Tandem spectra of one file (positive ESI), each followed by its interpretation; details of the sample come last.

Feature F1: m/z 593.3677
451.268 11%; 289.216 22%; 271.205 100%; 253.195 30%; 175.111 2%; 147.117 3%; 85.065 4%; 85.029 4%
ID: Likely formula C33H52O9 ([M+H]+, ion C33H53O9+). Class: Steroids and steroid derivatives. Elutes at 5.8 min.
Fragment ions: 451.268: C25H39O7+ (C8H14O2 lost); 289.216: C19H29O2+; 271.205: C19H27O+; 253.195: C19H25+

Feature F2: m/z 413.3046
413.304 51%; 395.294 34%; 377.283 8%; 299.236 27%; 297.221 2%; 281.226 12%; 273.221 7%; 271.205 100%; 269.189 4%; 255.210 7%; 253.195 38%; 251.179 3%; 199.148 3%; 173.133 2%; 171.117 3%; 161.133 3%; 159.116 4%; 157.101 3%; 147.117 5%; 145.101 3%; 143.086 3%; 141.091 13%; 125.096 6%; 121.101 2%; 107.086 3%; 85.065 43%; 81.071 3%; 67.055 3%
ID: Composition C27H41O3+; not identified further. Elutes at 5.8 min.
Fragment ions: 413.304: precursor; 395.294: C27H39O2+ (H2O lost); 377.283: C27H37O+ (2 H2O lost); 299.236: C21H31O+ (C6H10O2 lost); 281.226: C21H29+ (C6H12O3 lost); 273.221: C19H29O+ (C8H12O2 lost); 271.205: C19H27O+ (C8H14O2 lost); 269.189: C19H25O+ (C8H16O2 lost); 255.210: C19H27+ (C8H14O3 lost); 253.195: C19H25+ (C8H16O3 lost); 159.116: C12H15+; 147.117: C11H15+; 141.091: C8H13O2+; 125.096: C8H13O+; 85.065: C5H9O+

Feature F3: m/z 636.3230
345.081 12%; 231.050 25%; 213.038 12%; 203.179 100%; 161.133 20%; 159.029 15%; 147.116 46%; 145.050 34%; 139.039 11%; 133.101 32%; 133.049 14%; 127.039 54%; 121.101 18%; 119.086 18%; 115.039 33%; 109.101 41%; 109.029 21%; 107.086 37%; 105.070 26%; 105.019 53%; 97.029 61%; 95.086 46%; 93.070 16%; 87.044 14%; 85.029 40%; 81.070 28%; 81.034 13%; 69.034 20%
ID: Likely formula C29H46O14 ([M+NH4]+, ion C29H50NO14+). Elutes at 5.8 min.
Fragment ions: 345.081: C14H17O10+; 231.050: C9H11O7+; 203.179: C15H23+; 161.133: C12H17+; 159.029: C6H7O5+; 147.116: C11H15+; 145.050: C6H9O4+; 139.039: C7H7O3+; 133.101: C10H13+; 133.049: C5H9O4+; 127.039: C6H7O3+; 121.101: C9H13+; 119.086: C9H11+; 115.039: C5H7O3+; 109.101: C8H13+; 109.029: C6H5O2+; 107.086: C8H11+; 105.070: C8H9+; 105.019: C3H5O4+; 97.029: C5H5O2+; 95.086: C7H11+; 93.070: C7H9+; 87.044: C4H7O2+; 85.029: C4H5O2+; 81.070: C6H9+; 81.034: C5H5O+; 69.034: C4H5O+

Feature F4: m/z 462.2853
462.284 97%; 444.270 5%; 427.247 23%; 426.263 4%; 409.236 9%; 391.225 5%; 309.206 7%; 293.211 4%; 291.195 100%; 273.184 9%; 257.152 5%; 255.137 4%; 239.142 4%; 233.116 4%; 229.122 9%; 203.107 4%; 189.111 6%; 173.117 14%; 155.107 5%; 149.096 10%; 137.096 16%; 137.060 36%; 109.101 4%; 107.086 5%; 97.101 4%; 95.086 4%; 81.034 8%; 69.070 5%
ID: Composition C26H40NO6+; not identified further. Elutes at 5.8 min.
Fragment ions: 462.284: precursor; 427.247: C26H35O5+ (H2O + NH3 lost); 426.263: C26H36NO4+ (2 H2O lost); 409.236: C26H33O4+ (2 H2O + NH3 lost); 309.206: C18H29O4+ (C8H11NO2 lost); 293.211: C18H29O3+ (C8H11NO3 lost); 291.195: C18H27O3+ (C8H13NO3 lost); 273.184: C18H25O2+ (C8H15NO4 lost); 255.137: C17H19O2+; 229.122: C15H17O2+; 189.111: C9H17O4+; 173.117: C9H17O3+; 155.107: C9H15O2+; 149.096: C10H13O+; 137.096: C9H13O+; 137.060: C8H9O2+; 109.101: C8H13+; 107.086: C8H11+; 95.086: C7H11+; 81.034: C5H5O+; 69.070: C5H9+

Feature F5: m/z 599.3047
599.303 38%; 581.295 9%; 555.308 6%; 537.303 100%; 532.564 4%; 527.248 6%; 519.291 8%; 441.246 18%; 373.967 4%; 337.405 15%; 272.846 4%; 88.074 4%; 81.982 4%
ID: Not annotated. Elutes at 6.0 min.

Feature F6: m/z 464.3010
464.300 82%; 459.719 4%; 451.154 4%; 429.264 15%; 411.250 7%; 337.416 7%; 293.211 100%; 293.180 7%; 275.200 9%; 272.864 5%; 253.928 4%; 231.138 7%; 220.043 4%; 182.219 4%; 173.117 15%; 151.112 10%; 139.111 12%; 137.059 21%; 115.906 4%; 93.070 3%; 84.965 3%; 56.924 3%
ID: Composition C26H42NO6+; not identified further. Elutes at 6.1 min.
Fragment ions: 464.300: precursor; 429.264: C26H37O5+ (H2O + NH3 lost); 293.211: C18H29O3+ (C8H13NO3 lost); 275.200: C18H27O2+ (C8H15NO4 lost); 231.138: C15H19O2+; 173.117: C9H17O3+; 151.112: C10H15O+; 139.111: C9H15O+; 137.059: C8H9O2+

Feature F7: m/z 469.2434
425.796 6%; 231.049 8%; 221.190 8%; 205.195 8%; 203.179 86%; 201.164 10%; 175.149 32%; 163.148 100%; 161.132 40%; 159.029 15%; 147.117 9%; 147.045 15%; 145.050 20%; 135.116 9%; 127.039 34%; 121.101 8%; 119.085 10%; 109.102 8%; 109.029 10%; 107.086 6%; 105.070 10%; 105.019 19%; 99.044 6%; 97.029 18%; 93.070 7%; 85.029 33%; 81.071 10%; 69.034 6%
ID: Composition C24H37O9+; not identified further. Elutes at 6.2 min.
Fragment ions: 231.049: C9H11O7+; 221.190: C15H25O+; 205.195: C15H25+; 203.179: C15H23+; 201.164: C15H21+; 175.149: C13H19+; 163.148: C12H19+; 161.132: C12H17+; 159.029: C6H7O5+; 147.117: C11H15+; 147.045: C9H7O2+; 145.050: C6H9O4+; 135.116: C10H15+; 127.039: C6H7O3+; 121.101: C9H13+; 119.085: C9H11+; 109.102: C8H13+; 109.029: C6H5O2+; 107.086: C8H11+; 105.070: C8H9+; 105.019: C3H5O4+; 99.044: C5H7O2+; 97.029: C5H5O2+; 93.070: C7H9+; 85.029: C4H5O2+; 81.071: C6H9+; 69.034: C4H5O+

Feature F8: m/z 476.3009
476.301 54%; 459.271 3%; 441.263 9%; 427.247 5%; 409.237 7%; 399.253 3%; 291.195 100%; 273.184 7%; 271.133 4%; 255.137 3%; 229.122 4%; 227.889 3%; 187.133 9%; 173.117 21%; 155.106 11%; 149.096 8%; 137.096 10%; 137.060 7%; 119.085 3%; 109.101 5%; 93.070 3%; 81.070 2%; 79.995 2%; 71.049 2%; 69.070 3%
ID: Composition C27H42NO6+; not identified further. Elutes at 6.3 min.
Fragment ions: 476.301: precursor; 441.263: C27H37O5+ (H2O + NH3 lost); 427.247: C26H35O5+ (CH7NO lost); 409.237: C26H33O4+ (CH9NO2 lost); 291.195: C18H27O3+ (C9H15NO3 lost); 273.184: C18H25O2+; 271.133: C17H19O3+; 187.133: C10H19O3+; 173.117: C9H17O3+; 155.106: C9H15O2+; 149.096: C10H13O+; 137.096: C9H13O+; 137.060: C8H9O2+; 109.101: C8H13+

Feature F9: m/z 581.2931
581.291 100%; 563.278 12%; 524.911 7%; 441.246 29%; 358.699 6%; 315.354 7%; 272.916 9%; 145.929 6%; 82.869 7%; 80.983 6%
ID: Unknown. Elutes at 6.5 min.

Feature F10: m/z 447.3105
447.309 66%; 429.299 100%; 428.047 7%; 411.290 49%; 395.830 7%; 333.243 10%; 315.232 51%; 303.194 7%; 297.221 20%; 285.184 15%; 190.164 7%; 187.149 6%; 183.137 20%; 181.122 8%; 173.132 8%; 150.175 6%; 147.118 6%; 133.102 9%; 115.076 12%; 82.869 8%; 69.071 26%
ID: Composition C27H43O5+; not identified further. Class: Prenol lipids. Elutes at 6.7 min.
Fragment ions: 447.309: precursor; 429.299: C27H41O4+ (H2O lost); 411.290: C27H39O3+ (2 H2O lost); 333.243: C21H33O3+ (C6H10O2 lost); 315.232: C21H31O2+ (C6H12O3 lost); 297.221: C21H29O+ (C6H14O4 lost); 285.184: C19H25O2+ (C8H18O3 lost); 187.149: C14H19+; 183.137: C11H19O2+; 181.122: C11H17O2+; 173.132: C13H17+; 133.102: C10H13+; 115.076: C6H11O2+; 69.071: C5H9+

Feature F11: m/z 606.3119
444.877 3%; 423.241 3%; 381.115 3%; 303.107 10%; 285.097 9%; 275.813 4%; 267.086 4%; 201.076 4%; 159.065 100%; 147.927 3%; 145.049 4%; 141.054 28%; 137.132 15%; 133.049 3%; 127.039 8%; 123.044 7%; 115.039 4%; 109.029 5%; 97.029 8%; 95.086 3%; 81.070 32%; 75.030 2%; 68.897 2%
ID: Likely formula C28H44O13 ([M+NH4]+, ion C28H48NO13+). Elutes at 6.7 min.
Fragment ions: 303.107: C13H19O8+; 285.097: C13H17O7+; 267.086: C13H15O6+; 201.076: C9H13O5+; 159.065: C7H11O4+; 141.054: C7H9O3+; 137.132: C10H17+; 127.039: C6H7O3+; 123.044: C7H7O2+; 115.039: C5H7O3+; 109.029: C6H5O2+; 97.029: C5H5O2+; 81.070: C6H9+

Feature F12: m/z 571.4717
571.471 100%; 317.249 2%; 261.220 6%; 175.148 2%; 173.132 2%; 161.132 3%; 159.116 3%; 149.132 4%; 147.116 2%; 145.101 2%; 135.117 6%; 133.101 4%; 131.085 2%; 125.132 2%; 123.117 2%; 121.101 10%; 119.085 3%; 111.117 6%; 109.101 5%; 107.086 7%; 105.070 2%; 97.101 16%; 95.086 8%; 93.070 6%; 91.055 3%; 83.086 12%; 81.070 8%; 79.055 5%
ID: Composition C37H63O4+; not identified further. Elutes at 7.4 min.
Fragment ions: 571.471: precursor; 261.220: C18H29O+; 175.148: C13H19+; 173.132: C13H17+; 161.132: C12H17+; 159.116: C12H15+; 149.132: C11H17+; 147.116: C11H15+; 145.101: C11H13+; 135.117: C10H15+; 133.101: C10H13+; 131.085: C10H11+; 125.132: C9H17+; 123.117: C9H15+; 121.101: C9H13+; 119.085: C9H11+; 111.117: C8H15+; 109.101: C8H13+; 107.086: C8H11+; 105.070: C8H9+; 97.101: C7H13+; 95.086: C7H11+; 93.070: C7H9+; 91.055: C7H7+; 83.086: C6H11+; 81.070: C6H9+; 79.055: C6H7+

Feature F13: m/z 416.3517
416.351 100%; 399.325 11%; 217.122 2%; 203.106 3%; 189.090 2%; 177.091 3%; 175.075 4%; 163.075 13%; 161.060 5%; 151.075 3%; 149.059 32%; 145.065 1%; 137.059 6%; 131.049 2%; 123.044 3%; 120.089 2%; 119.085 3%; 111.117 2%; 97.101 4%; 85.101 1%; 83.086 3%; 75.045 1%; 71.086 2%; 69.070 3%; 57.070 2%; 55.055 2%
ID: Composition C27H46NO2+; not identified further. Elutes at 7.5 min.
Fragment ions: 416.351: precursor; 399.325: C27H43O2+ (NH3 lost); 217.122: C14H17O2+ (C13H29N lost); 203.106: C13H15O2+; 189.090: C12H13O2+; 177.091: C11H13O2+; 175.075: C11H11O2+; 163.075: C10H11O2+; 161.060: C10H9O2+; 151.075: C9H11O2+; 149.059: C9H9O2+; 137.059: C8H9O2+; 131.049: C9H7O+; 123.044: C7H7O2+; 119.085: C9H11+; 111.117: C8H15+; 97.101: C7H13+; 85.101: C6H13+; 83.086: C6H11+; 71.086: C5H11+; 69.070: C5H9+; 57.070: C4H9+; 55.055: C4H7+

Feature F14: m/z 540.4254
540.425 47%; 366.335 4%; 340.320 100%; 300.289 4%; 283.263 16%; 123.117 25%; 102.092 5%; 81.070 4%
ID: Composition C31H58NO6+; not identified further. Class: Fatty Acyls. Elutes at 7.6 min.
Fragment ions: 540.425: precursor; 366.335: C23H44NO2+ (C8H14O4 lost); 340.320: C21H42NO2+; 283.263: C18H35O2+; 123.117: C9H15+; 102.092: C5H12NO+

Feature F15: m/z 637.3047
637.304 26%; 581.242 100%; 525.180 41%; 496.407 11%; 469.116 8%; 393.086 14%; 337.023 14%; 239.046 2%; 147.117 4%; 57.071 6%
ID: Unknown. Elutes at 8.2 min.

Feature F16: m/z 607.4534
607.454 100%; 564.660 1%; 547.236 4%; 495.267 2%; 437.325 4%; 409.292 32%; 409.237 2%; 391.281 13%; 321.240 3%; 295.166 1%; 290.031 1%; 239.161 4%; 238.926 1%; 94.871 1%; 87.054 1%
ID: Unassigned. Elutes at 8.2 min.

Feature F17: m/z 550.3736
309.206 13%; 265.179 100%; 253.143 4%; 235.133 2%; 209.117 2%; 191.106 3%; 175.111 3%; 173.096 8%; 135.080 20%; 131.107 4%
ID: Composition C31H52NO7+; not identified further. Elutes at 8.3 min.
Fragment ions: 309.206: C18H29O4+; 265.179: C16H25O3+; 173.096: C12H13O+; 135.080: C9H11O+

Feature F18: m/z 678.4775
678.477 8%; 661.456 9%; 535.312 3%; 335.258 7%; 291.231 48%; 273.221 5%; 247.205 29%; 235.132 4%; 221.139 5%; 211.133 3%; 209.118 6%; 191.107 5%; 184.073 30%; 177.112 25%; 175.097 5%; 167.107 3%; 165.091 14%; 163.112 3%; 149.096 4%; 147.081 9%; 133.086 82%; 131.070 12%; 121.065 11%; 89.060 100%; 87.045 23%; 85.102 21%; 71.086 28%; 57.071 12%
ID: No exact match. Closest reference: Nonoxynol-9, CCCCCCCCCc1ccc(OCCOCCOCCOCCOCCOCCOCCOCCOCCO)cc1 ([M+NH4]+ 634.4525), shifted by +44.0262 (+C2H4O). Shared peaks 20, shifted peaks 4. Likely C35H64O11, observed as [M+NH4]+. The link is tentative. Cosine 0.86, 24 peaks. Elutes at 8.5 min.
Fragment ions: 678.477: precursor; 535.312: C26H47O11+ (C9H21N lost); 335.258: C21H35O3+; 291.231: C19H31O2+; 273.221: C19H29O+; 247.205: C17H27O+; 235.132: C14H19O3+; 221.139: C10H21O5+; 211.133: C12H19O3+; 209.118: C12H17O3+; 191.107: C12H15O2+; 177.112: C8H17O4+; 175.097: C8H15O4+; 165.091: C10H13O2+; 163.112: C11H15O+; 149.096: C10H13O+; 147.081: C10H11O+; 133.086: C6H13O3+; 131.070: C6H11O3+; 121.065: C8H9O+; 89.060: C4H9O2+; 87.045: C4H7O2+; 85.102: C6H13+; 71.086: C5H11+; 57.071: C4H9+

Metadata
Sample origin: Monstera deliciosa
Instrument: Orbitrap Fusion
Material: stem
Setting: botanical garden, adult live plants
Project: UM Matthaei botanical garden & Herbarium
Tags: Plant peptides
